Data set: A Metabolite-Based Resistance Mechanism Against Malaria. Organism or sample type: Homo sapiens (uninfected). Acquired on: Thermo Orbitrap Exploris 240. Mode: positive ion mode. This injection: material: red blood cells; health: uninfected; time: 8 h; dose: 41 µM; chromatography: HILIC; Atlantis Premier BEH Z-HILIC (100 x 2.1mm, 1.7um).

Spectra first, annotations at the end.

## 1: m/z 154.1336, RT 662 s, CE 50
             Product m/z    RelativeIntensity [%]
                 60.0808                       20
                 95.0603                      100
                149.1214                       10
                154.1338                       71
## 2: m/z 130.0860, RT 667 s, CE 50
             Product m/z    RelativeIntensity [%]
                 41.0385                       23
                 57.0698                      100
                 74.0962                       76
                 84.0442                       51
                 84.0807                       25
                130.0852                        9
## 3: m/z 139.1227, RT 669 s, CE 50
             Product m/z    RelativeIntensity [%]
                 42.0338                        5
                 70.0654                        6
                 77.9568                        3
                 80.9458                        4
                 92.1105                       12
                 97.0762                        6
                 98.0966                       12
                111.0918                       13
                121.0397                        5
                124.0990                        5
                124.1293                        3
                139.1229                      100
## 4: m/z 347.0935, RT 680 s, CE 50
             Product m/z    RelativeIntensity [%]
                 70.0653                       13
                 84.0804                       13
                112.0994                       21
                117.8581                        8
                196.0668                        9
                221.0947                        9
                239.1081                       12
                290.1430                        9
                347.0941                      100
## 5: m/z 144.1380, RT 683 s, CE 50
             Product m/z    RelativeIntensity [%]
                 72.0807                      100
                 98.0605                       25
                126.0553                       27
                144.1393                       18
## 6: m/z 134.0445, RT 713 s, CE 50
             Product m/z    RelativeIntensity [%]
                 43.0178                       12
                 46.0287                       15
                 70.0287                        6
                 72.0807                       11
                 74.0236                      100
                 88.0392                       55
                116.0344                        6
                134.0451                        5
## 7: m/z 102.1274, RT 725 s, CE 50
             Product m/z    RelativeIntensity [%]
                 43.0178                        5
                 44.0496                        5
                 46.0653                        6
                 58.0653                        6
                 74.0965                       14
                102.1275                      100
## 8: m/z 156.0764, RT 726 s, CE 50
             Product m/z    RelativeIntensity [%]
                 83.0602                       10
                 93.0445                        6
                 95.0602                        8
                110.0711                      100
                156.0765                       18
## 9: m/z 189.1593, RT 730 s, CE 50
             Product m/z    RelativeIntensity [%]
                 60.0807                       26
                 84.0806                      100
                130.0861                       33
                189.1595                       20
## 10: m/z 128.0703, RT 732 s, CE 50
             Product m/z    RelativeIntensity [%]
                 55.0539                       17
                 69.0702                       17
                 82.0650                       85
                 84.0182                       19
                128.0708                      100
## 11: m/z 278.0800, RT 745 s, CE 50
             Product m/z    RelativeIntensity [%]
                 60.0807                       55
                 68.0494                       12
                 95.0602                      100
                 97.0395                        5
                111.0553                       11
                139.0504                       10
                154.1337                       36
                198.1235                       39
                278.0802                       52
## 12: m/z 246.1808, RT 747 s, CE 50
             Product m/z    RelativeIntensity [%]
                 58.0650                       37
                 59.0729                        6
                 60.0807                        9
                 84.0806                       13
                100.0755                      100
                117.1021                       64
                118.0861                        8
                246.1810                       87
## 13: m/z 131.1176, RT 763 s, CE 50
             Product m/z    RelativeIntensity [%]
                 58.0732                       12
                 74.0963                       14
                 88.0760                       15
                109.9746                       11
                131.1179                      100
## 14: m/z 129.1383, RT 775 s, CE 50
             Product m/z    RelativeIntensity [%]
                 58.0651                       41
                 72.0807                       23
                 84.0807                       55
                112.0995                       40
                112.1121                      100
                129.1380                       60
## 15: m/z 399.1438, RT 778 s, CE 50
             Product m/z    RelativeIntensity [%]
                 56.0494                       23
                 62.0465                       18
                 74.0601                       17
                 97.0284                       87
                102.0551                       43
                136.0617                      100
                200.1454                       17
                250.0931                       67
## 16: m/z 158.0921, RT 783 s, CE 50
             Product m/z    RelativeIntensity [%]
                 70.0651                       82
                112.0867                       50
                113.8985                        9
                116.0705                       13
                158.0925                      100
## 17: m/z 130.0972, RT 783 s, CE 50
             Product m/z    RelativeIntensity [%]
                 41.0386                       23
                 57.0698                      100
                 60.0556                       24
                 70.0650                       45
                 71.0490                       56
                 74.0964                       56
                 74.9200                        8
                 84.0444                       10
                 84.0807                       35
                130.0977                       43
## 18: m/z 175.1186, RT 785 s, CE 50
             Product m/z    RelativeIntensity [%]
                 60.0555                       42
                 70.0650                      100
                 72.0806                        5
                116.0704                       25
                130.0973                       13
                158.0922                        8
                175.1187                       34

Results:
1 (154.1336): Composition C8H16N3+; not identified further. Possibly formed in the source.
2 (130.0860): Fragments: 84.0807 C5H10N+, 84.0442 C4H6NO+, 74.0962 C4H12N+, 57.0698 C4H9+. Ion C6H12NO2+, likely [M+H]+ of C6H11NO2; structure open.
Structure candidates for C6H11NO2 [M+H]+, most likely first: 21% Pipecolic acid, O=C(O)C1CCCCN1; 3% 2-imino-4-methylpentanoic acid, CC(C)CC(=N)C(=O)O; 76% other
3 (139.1227): Composition C8H15N2+; not identified further.
4 (347.0935): Ion C10H23N2O7S2+, likely [M+H]+ of C10H22N2O7S2; structure open.
Structure candidates for C10H22N2O7S2 [M+H]+, most likely first: 19% O=S(=O)(O)CCOCCN1CCN(CCS(=O)(=O)O)CC1 (in silico); 11% O=S(=O)(O)CCOS(=O)(=O)CCN1CCN(CCO)CC1; 70% other
5 (144.1380): Composition C8H18NO+; not identified further.
6 (134.0445): Peaks explained: 116.0344 C4H6NO3+, 88.0392 C3H6NO2+, 74.0236 C2H4NO2+, 70.0287 C3H4NO+, 46.0287 CH4NO+, 43.0178 C2H3O+. C4H7NO4, seen as [M+H]+. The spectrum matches Aspartic acid, NC(CC(=O)O)C(=O)O (MSI level 2). Class: Organic acids and derivatives / Carboxylic acids and derivatives.
7 (102.1274): Ion C6H16N+, likely [M+H]+ of C6H15N; structure open. Likely class: Organonitrogen compounds.
Structure candidates for C6H15N [M+H]+, most likely first: 41% Triethylamine, CCN(CC)CC; 4% N,N-dimethylbutylamine, CCCCN(C)C; 55% other
8 (156.0764): Putatively histidine (C6H9N3O2, [M+H]+): NC(Cc1cnc[nH]1)C(=O)O. Belongs to Organic acids and derivatives > Carboxylic acids and derivatives.
9 (189.1593): Level 2: Nepsilon,nepsilon,nepsilon-trimethyllysine | C9H20N2O2 | [M+H]+ | C(CCCC(N)C(=O)[O-])[N+](C)(C)C. Class: Organic acids and derivatives / Carboxylic acids and derivatives.
10 (128.0703): Fragments: 82.0650 C5H8N+, 69.0702 C5H9+, 55.0539 C4H7+. Composition C6H10NO2+; not identified further.
Structure candidates, most likely first: 31% O=C(O)C1=NCCCC1 as [M+H]+; 7% Isoguvacine, O=C(O)C1=CCNCC1 as [M+H]+; 4% O=C(O)C1CCC(O)CN1 as [M+H-H2O]+; 4% 4-Methylene-proline, C=C1CNC(C(=O)O)C1 as [M+H]+; 54% other
11 (278.0800): Ion C9H16N3O5S+, likely [M]+ of C9H16N3O5S; structure open. Likely class: Carboxylic acids and derivatives.
Structure candidates, most likely first: 15% C[N+](C)(C)C(Cc1cnc(S(=O)(=O)O)[nH]1)C(=O)[O-] as [M]+; 9% C[N+](C)(C)C(Cc1cn(S(=O)(=O)O)cn1)C(=O)O as [M]+ (in silico); 76% other
12 (246.1808): Ion C11H24N3O3+, likely [M]+ of C11H24N3O3; structure open. Likely class: Carboxylic acids and derivatives.
Structure candidates for C11H24N3O3 [M]+, most likely first: 22% C[N+](C)(C)CC(=O)NCCCCC(N)C(=O)O; 12% C[N+](C)(C)CC(=O)NC(CCCCN)C(=O)O (in silico); 66% other
13 (131.1176): Ion C6H15N2O+, likely [M+H]+ of C6H14N2O; structure open.
Structure candidates for C6H14N2O [M+H]+, most likely first: 10% 2-[2-aminoprop-2-enyl(methyl)amino]ethanol, C=C(N)CN(C)CCO; 3% 3-amino-N,2-dimethylbutanamide, CNC(=O)C(C)C(C)N; 87% other
14 (129.1383): Main product ions: 112.1121 C7H14N+, 84.0807 C5H10N+. Ion C7H17N2+, likely [M+H]+ of C7H16N2; structure open.
Structure candidates for C7H16N2 [M+H]+, most likely first: 11% 3-pyrrolidin-1-ylpropan-1-amine, NCCCN1CCCC1; 89% other
15 (399.1438): Neutral formula C15H22N6O5S ([M+H]+); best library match S-adenosyl-L-methionine, SMILES C[S+](CCC(N)C(=O)[O-])CC1OC(n2cnc3c(N)ncnc32)C(O)C1O. Compound class: 5-deoxyribonucleosides.
16 (158.0921): Ion C6H12N3O2+, likely [M+H]+ of C6H11N3O2; structure open. Likely class: Carboxylic acids and derivatives.
Structure candidates for C6H11N3O2 [M+H]+, most likely first: 30% 2-amino-5-(cyanoamino)pentanoic acid, N#CNCCCC(N)C(=O)O; 23% NC1=NCCCC(C(=O)O)N1; 4% 2-amino-2-(propyliminomethylimino)acetic acid, CCCN=CN=C(N)C(=O)O; 43% other
17 (130.0972): Peaks explained: 74.0964 C4H12N+, 71.0490 C4H7O+, 57.0698 C4H9+. Composition C5H12N3O+; not identified further. Possibly formed in the source.
18 (175.1186): Level 2: Arginine | C6H14N4O2 | [M+H]+ | OC(=O)C(N)CCCNC(=N)N. (Organic acids and derivatives > Carboxylic acids and derivatives)
